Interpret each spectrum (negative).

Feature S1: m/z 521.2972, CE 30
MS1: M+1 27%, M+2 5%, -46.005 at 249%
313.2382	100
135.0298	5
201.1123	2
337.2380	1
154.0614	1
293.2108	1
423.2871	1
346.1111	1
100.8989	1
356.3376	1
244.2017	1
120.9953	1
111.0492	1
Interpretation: Composition C25H45O11-; not identified further. Confidence 0.97. Retention 1.0 min.
Annotated peaks: 135.0298 C4H7O5-; 313.2382 C18H33O4-

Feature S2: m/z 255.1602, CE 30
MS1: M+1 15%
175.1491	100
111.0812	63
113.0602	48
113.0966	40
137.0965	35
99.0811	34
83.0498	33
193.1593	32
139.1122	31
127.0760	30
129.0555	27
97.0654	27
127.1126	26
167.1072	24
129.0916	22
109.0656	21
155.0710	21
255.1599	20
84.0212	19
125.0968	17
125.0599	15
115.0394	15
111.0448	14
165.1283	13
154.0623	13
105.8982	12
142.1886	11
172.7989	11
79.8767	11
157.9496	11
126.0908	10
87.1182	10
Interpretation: Composition C14H23O4-; not identified further. Confidence 1.00. Retention 0.9 min.
Annotated peaks: 83.0498 C5H7O-; 87.1182 C6H15-; 97.0654 C6H9O-; 99.0811 C6H11O-; 109.0656 C7H9O-; 111.0448 C6H7O2-; 111.0812 C7H11O-; 113.0602 C6H9O2-; 113.0966 C7H13O-; 115.0394 C5H7O3-; 125.0599 C7H9O2-; 125.0968 C8H13O-; 127.0760 C7H11O2-; 127.1126 C8H15O-; 129.0555 C6H9O3-; 129.0916 C7H13O2-; 137.0965 C9H13O-; 139.1122 C9H15O-; 155.0710 C8H11O3-; 165.1283 C11H17O- loss of C3H6O3; 167.1072 C10H15O2- loss of C4H8O2; 175.1491 C13H19- loss of CH4O4; 193.1593 C13H21O- loss of CH2O3; 255.1599 C14H23O4- (precursor)

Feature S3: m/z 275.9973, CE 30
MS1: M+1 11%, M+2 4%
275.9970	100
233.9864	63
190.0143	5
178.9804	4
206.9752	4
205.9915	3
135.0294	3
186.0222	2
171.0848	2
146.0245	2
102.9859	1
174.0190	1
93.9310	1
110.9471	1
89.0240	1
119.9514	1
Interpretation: Ion C12H6NO5S-, likely [M-H]- of C12H7NO5S; structure open. Confidence 0.94. Retention 0.8 min.

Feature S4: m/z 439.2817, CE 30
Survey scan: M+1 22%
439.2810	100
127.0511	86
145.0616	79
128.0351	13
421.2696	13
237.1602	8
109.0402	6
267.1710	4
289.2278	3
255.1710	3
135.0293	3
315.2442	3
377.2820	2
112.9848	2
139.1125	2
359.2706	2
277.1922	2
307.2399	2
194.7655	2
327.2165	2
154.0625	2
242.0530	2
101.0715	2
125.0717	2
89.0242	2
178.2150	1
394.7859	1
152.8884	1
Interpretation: Ion C23H39N2O6-, likely [M-H]- of C23H40N2O6; structure open. Confidence 0.98. Retention 0.8 min.
Annotated peaks: 109.0402 C5H5N2O-; 127.0511 C5H7N2O2-; 128.0351 C5H6NO3-; 145.0616 C5H9N2O3-; 237.1602 C13H21N2O2-; 267.1710 C14H23N2O3-; 421.2696 C23H37N2O5- loss of H2O; 439.2810 C23H39N2O6- (precursor)

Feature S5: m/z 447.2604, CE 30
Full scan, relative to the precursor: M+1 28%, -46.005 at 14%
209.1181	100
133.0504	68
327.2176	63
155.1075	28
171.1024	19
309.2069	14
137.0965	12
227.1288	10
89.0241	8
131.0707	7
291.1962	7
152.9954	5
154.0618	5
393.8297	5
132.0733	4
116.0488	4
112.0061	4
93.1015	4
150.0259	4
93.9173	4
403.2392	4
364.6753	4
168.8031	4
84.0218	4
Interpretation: Composition C22H39O9-; not identified further. Confidence 0.95. Retention 0.8 min.
Annotated peaks: 89.0241 C3H5O3-; 131.0707 C6H11O3-; 133.0504 C5H9O4-; 137.0965 C9H13O-; 155.1075 C9H15O2-; 171.1024 C9H15O3-; 209.1181 C12H17O3-; 227.1288 C12H19O4-; 309.2069 C18H29O4-; 327.2176 C18H31O5-

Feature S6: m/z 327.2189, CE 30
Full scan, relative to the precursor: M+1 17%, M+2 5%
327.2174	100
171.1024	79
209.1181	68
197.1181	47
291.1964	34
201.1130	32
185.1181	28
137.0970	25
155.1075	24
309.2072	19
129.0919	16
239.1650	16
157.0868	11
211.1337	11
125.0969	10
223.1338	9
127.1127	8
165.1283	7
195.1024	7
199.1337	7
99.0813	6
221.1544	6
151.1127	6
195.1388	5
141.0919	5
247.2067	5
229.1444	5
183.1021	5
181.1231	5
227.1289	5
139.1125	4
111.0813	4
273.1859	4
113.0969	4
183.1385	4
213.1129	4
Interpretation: Composition C18H31O5-; not identified further. Confidence 1.00. Retention 0.9 min.
Annotated peaks: 99.0813 C6H11O-; 111.0813 C7H11O-; 113.0969 C7H13O-; 125.0969 C8H13O-; 127.1127 C8H15O-; 129.0919 C7H13O2-; 137.0970 C9H13O-; 139.1125 C9H15O-; 141.0919 C8H13O2-; 151.1127 C10H15O-; 155.1075 C9H15O2-; 157.0868 C8H13O3-; 165.1283 C11H17O-; 171.1024 C9H15O3-; 181.1231 C11H17O2-; 183.1021 C10H15O3-; 183.1385 C11H19O2-; 185.1181 C10H17O3-; 195.1024 C11H15O3-; 195.1388 C12H19O2-; 197.1181 C11H17O3-; 199.1337 C11H19O3-; 201.1130 C10H17O4-; 209.1181 C12H17O3-; 211.1337 C12H19O3-; 213.1129 C11H17O4-; 221.1544 C14H21O2-; 223.1338 C13H19O3-; 227.1289 C12H19O4-; 229.1444 C12H21O4- loss of C6H10O; 239.1650 C14H23O3- loss of C4H8O2; 247.2067 C17H27O- loss of CH4O4; 273.1859 C18H25O2- loss of 3 H2O; 291.1964 C18H27O3- loss of 2 H2O; 309.2072 C18H29O4- loss of H2O; 327.2174 C18H31O5- (precursor)

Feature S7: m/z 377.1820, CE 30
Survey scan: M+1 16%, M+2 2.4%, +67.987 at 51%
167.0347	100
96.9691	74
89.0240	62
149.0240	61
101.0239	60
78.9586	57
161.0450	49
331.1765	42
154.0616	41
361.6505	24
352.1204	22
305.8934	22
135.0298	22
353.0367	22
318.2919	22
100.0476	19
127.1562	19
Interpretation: Composition C17H29O9-; not identified further. Confidence 0.97. Retention 0.8 min.
Annotated peaks: 89.0240 C3H5O3-; 101.0239 C4H5O3-; 135.0298 C4H7O5-; 149.0240 C8H5O3-; 161.0450 C6H9O5-; 167.0347 C8H7O4-; 331.1765 C16H27O7- loss of CH2O2

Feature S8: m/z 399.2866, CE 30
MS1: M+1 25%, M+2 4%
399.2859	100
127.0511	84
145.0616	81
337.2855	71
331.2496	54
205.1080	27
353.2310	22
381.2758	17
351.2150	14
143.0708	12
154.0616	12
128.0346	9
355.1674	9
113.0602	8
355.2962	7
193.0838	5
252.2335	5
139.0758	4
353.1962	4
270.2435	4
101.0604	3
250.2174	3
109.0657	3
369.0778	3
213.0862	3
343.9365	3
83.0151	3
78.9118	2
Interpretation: Ion C21H39N2O5-, likely [M-H]- of C21H40N2O5; structure open. Confidence 0.99. Retention 0.9 min.
Annotated peaks: 101.0604 C5H9O2-; 113.0602 C6H9O2-; 127.0511 C5H7N2O2-; 128.0346 C5H6NO3-; 139.0758 C8H11O2-; 143.0708 C7H11O3-; 145.0616 C5H9N2O3-; 193.0838 C6H13N2O5-; 205.1080 C9H17O5-; 250.2174 C16H28NO-; 252.2335 C16H30NO-; 270.2435 C16H32NO2-; 331.2496 C18H35O5- loss of C3H4N2; 337.2855 C20H37N2O2- loss of CH2O3; 353.2310 C20H33O5- loss of CH6N2; 355.2962 C20H39N2O3- loss of CO2; 381.2758 C21H37N2O4- loss of H2O; 399.2859 C21H39N2O5- (precursor)
Possible structures for C21H40N2O5 [M-H]- (probability): NC(=O)CCC(NC(=O)CCCCCCCCCCCCCCCO)C(=O)O (in silico) (0.05); CCCCCCCCC(O)CCCCCCC(=O)NC(CCC(N)=O)C(=O)O (in silico) (0.04); CCCCCCC(O)CCCCCCCCC(=O)NC(CCC(N)=O)C(=O)O (in silico) (0.03); none of these (0.88)

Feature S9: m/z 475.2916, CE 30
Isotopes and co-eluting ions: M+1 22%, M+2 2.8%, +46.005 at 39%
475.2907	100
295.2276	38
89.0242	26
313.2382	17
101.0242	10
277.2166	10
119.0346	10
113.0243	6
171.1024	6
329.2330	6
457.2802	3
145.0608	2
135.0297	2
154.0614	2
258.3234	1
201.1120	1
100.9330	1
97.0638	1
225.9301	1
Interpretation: Ion C24H43O9-, likely [M-H]- of C24H44O9; structure open. Confidence 0.99. Retention 0.9 min.
Annotated peaks: 89.0242 C3H5O3-; 101.0242 C4H5O3-; 113.0243 C5H5O3-; 119.0346 C4H7O4-; 135.0297 C4H7O5-; 171.1024 C9H15O3-; 277.2166 C18H29O2-; 295.2276 C18H31O3-; 313.2382 C18H33O4-; 329.2330 C18H33O5-; 457.2802 C24H41O8- loss of H2O; 475.2907 C24H43O9- (precursor)
Possible structures for C24H44O9 [M-H]- (probability): CCCCCC=CCC(OC1OC(CO)C(O)C(O)C1O)C(O)CCCCCCCC(=O)O (in silico) (0.07); CCCCCC=CCC(O)C(CCCCCCCC(=O)O)OC1OC(CO)C(O)C(O)C1O (in silico) (0.03); none of these (0.90)

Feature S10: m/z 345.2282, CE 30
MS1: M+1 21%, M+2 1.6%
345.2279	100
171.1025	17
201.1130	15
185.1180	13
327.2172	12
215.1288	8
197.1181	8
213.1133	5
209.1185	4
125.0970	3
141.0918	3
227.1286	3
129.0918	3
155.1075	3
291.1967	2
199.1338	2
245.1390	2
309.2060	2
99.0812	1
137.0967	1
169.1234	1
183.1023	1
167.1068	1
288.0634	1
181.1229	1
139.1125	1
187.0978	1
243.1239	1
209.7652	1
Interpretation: Ion C18H33O6-, likely [M-H]- of C18H34O6; structure open. Confidence 1.00. Retention 0.9 min.
Annotated peaks: 99.0812 C6H11O-; 125.0970 C8H13O-; 129.0918 C7H13O2-; 137.0967 C9H13O-; 139.1125 C9H15O-; 141.0918 C8H13O2-; 155.1075 C9H15O2-; 167.1068 C10H15O2-; 169.1234 C10H17O2-; 171.1025 C9H15O3-; 181.1229 C11H17O2-; 183.1023 C10H15O3-; 185.1180 C10H17O3-; 187.0978 C9H15O4-; 197.1181 C11H17O3-; 199.1338 C11H19O3-; 201.1130 C10H17O4-; 213.1133 C11H17O4-; 215.1288 C11H19O4-; 227.1286 C12H19O4-; 243.1239 C12H19O5-; 245.1390 C12H21O5-; 291.1967 C18H27O3- loss of 3 H2O; 309.2060 C18H29O4- loss of 2 H2O; 327.2172 C18H31O5- loss of H2O; 345.2279 C18H33O6- (precursor)
Possible structures for C18H34O6 [M-H]- (probability): CCCCCC(O)C(O)C1OC1C(O)CCCCCCCC(=O)O (0.11); none of these (0.89)

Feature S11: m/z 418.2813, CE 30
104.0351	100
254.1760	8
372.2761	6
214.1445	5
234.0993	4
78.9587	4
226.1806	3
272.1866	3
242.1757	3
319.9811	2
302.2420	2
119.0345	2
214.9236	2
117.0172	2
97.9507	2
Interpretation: Composition C21H40NO7-; not identified further. Confidence 0.96. Retention 0.8 min.
Annotated peaks: 104.0351 C3H6NO3-; 214.1445 C11H20NO3-; 234.0993 C9H16NO6-; 254.1760 C14H24NO3-; 372.2761 C20H38NO5- loss of CH2O2

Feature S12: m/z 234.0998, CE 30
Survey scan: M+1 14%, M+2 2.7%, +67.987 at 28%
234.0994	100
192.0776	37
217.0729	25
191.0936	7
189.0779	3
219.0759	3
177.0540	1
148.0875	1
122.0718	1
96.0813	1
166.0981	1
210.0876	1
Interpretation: Ion C10H12N5O2-, likely [M-H]- of C10H13N5O2; structure open. Likely class: Pteridines and derivatives. Confidence 1.00. Retention 0.8 min.
Annotated peaks: 189.0779 C9H9N4O- loss of CH3NO; 191.0936 C9H11N4O- loss of HNCO; 192.0776 C9H10N3O2- loss of CH2N2; 217.0729 C10H9N4O2- loss of NH3; 234.0994 C10H12N5O2- (precursor)
Possible structures for C10H13N5O2 [M-H]- (probability): CC(C)(C)c1nc2c(=O)[nH]c(N)nc2[nH]c1=O (in silico) (0.19); 2-amino-8-(5-methyloxolan-2-yl)-1,7-dihydropurin-6-one, CC1CCC(c2nc3nc(N)[nH]c(=O)c3[nH]2)O1 (0.05); none of these (0.76)

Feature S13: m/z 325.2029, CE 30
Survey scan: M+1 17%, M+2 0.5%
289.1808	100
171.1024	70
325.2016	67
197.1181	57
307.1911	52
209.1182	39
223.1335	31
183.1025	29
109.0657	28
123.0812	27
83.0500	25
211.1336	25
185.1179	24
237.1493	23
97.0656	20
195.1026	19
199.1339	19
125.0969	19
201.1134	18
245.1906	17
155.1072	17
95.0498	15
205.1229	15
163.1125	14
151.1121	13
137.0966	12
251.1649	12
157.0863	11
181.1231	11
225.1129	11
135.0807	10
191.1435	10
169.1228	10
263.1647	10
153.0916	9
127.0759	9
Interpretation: Composition C18H29O5-; not identified further. Confidence 1.00. Retention 0.9 min.
Annotated peaks: 83.0500 C5H7O-; 95.0498 C6H7O-; 97.0656 C6H9O-; 109.0657 C7H9O-; 123.0812 C8H11O-; 125.0969 C8H13O-; 127.0759 C7H11O2-; 135.0807 C9H11O-; 137.0966 C9H13O-; 151.1121 C10H15O-; 153.0916 C9H13O2-; 155.1072 C9H15O2-; 157.0863 C8H13O3-; 163.1125 C11H15O-; 169.1228 C10H17O2-; 171.1024 C9H15O3-; 181.1231 C11H17O2-; 183.1025 C10H15O3-; 185.1179 C10H17O3-; 191.1435 C13H19O-; 195.1026 C11H15O3-; 197.1181 C11H17O3-; 199.1339 C11H19O3-; 201.1134 C10H17O4-; 205.1229 C13H17O2-; 209.1182 C12H17O3-; 211.1336 C12H19O3-; 223.1335 C13H19O3-; 225.1129 C12H17O4-; 237.1493 C14H21O3- loss of C4H8O2; 245.1906 C17H25O- loss of CH4O4; 251.1649 C15H23O3- loss of C3H6O2; 263.1647 C16H23O3- loss of C2H6O2; 289.1808 C18H25O3- loss of 2 H2O; 307.1911 C18H27O4- loss of H2O; 325.2016 C18H29O5- (precursor)

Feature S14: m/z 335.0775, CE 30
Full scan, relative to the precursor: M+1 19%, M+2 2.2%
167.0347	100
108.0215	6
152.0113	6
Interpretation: Composition C16H15O8-; not identified further. Confidence 0.98. Retention 0.8 min.
Annotated peaks: 167.0347 C8H7O4-

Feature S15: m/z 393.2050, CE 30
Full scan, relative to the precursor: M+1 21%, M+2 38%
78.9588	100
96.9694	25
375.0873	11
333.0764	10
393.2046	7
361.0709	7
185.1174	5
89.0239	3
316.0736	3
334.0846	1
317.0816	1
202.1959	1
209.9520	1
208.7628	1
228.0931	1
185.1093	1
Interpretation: Ion C18H34O7P-, likely [M-H]- of C18H35O7P; structure open. Confidence 0.98. Retention 0.8 min.
Annotated peaks: 78.9588 O3P-; 96.9694 H2O4P-; 185.1174 C10H17O3-; 393.2046 C18H34O7P- (precursor)

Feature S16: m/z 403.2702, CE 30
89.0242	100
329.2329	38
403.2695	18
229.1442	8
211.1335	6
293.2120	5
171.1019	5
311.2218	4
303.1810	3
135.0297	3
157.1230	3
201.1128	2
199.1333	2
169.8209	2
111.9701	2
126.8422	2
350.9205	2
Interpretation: Composition C21H39O7-; not identified further. Likely class: Fatty Acyls. Confidence 1.00. Retention 0.9 min.
Annotated peaks: 89.0242 C3H5O3-; 171.1019 C9H15O3-; 211.1335 C12H19O3-; 229.1442 C12H21O4-; 293.2120 C18H29O3-; 329.2329 C18H33O5- loss of C3H6O2; 403.2695 C21H39O7- (precursor)

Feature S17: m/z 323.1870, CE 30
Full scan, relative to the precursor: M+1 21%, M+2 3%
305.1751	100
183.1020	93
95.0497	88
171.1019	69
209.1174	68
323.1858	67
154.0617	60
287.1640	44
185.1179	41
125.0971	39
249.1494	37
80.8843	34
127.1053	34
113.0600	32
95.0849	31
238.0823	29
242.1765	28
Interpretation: Composition C18H27O5-; not identified further. Confidence 0.91. Retention 0.9 min.
Annotated peaks: 95.0497 C6H7O-; 113.0600 C6H9O2-; 125.0971 C8H13O-; 171.1019 C9H15O3-; 183.1020 C10H15O3-; 185.1179 C10H17O3-; 209.1174 C12H17O3-; 249.1494 C15H21O3- loss of C3H6O2; 287.1640 C18H23O3- loss of 2 H2O; 305.1751 C18H25O4- loss of H2O; 323.1858 C18H27O5- (precursor)

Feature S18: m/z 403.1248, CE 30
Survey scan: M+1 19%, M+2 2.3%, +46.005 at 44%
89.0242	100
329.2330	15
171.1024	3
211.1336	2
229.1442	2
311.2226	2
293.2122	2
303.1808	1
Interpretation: Composition C17H23O11-; not identified further. Confidence 0.93. Retention 0.8 min.
Annotated peaks: 89.0242 C3H5O3-

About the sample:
Sample origin: Helicoverpa armigera
Mass spectrometer: Thermo Fusion Tribrid Orbitrap
Treatment: artificial diet (control)
Method: negative mode
Time: early response (0.5-6 h)
Material: whole larvae
Medium: artificial diet
Sample metadata: sample source: Early
Study: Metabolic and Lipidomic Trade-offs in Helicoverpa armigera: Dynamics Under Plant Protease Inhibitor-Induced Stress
